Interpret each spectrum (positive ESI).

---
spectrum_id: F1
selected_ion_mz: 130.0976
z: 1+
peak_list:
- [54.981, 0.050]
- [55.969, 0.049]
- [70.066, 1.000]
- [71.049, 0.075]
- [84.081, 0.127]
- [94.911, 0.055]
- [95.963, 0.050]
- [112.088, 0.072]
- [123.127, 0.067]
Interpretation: Composition C5H12N3O+; not identified further. Possibly formed in the source. Estimated probability 1.00. Retention 8.7 min. Collision energy 35.
Assigned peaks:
- 70.066 C4H8N+
- 71.049 C4H7O+
- 112.088 C5H10N3+

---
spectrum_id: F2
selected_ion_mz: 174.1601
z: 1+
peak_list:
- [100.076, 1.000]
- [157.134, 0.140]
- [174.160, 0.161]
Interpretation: Ion C8H20N3O+, likely [M+H]+ of C8H19N3O; structure open. Class: Carboxylic acids and derivatives. Estimated probability 0.99. Retention 9.3 min. Collision energy 35.
Structure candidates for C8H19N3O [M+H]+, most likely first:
- N-[3-(3-aminopropylamino)propyl]acetamide, CC(=O)NCCCNCCCN, p=0.26
- other, p=0.74
Assigned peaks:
- 100.076 C5H10NO+
- 157.134 C8H17N2O+
- 174.160 precursor

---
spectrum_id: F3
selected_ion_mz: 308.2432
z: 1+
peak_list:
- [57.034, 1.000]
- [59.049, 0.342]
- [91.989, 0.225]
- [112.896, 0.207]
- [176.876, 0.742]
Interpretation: Composition C15H34NO5+; not identified further. This ion alone may not settle the call. Estimated probability 0.95. Retention 9.7 min. Collision energy 35.
Assigned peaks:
- 57.034 C3H5O+
- 59.049 C3H7O+

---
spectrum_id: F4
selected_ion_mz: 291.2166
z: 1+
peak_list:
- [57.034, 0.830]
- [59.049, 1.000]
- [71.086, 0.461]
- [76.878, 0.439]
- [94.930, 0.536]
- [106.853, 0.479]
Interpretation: Composition C15H31O5+; not identified further. Estimated probability 0.97. Retention 11.6 min. Collision energy 35.
Assigned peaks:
- 57.034 C3H5O+
- 59.049 C3H7O+
- 71.086 C5H11+

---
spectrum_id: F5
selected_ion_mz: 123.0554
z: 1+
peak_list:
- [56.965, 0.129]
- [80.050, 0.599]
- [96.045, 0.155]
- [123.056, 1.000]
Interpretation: Ion C6H7N2O+, likely [M+H]+ of C6H6N2O; structure open. Estimated probability 0.90. Retention 15.0 min. Collision energy 35.
Structure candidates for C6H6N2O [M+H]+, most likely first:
- Nicotinamide, NC(=O)c1cccnc1, p=0.49
- Isonicotinamide, NC(=O)c1ccncc1, p=0.16
- 4H-pyrrolo[1,2-e][1,2,5]oxadiazine, C1=NOc2cccn2C1, p=0.03
- other, p=0.32
Assigned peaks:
- 80.050 C5H6N+
- 96.045 C5H6NO+
- 123.056 precursor

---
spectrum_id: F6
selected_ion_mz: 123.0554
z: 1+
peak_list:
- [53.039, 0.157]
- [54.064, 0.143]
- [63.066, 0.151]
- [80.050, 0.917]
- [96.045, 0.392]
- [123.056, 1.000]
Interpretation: Ion C6H7N2O+, likely [M+H]+ of C6H6N2O; structure open. Estimated probability 0.92. Retention 16.9 min. Collision energy 35.
Structure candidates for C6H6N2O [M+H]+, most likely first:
- Nicotinamide, NC(=O)c1cccnc1, p=0.49
- Isonicotinamide, NC(=O)c1ccncc1, p=0.26
- other, p=0.25
Assigned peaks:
- 53.039 C4H5+
- 80.050 C5H6N+
- 96.045 C5H6NO+
- 123.056 precursor

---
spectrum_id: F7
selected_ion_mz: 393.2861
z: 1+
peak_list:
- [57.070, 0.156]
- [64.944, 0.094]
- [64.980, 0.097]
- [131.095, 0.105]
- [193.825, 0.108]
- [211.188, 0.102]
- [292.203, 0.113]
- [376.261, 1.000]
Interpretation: Tentative composition C21H37N4O3+. Estimated probability 0.54. Retention 19.0 min. Collision energy 35.
Structure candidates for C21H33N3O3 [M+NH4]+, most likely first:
- CC(C)(C)C(=O)Nc1cc(NC(=O)C(C)(C)C)cc(NC(=O)C(C)(C)C)c1, p=0.20
- other, p=0.80
Assigned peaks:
- 57.070 C4H9+
- 292.203 C16H26N3O2+
- 376.261 C21H34N3O3+

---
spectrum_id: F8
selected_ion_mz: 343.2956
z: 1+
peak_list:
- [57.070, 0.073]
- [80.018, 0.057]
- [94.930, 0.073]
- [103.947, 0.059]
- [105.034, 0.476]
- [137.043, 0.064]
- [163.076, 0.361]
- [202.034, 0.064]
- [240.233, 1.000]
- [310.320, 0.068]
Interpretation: Composition C19H39N2O3+; not identified further. Class: Carboxylic acids and derivatives. Estimated probability 1.00. Retention 19.6 min. Collision energy 35.
Assigned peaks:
- 57.070 C4H9+
- 105.034 C7H5O+
- 163.076 C10H11O2+
- 240.233 C15H30NO+

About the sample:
Species: Vibrio cholerae
Acquired on: Thermo Fusion Orbitrap
Sample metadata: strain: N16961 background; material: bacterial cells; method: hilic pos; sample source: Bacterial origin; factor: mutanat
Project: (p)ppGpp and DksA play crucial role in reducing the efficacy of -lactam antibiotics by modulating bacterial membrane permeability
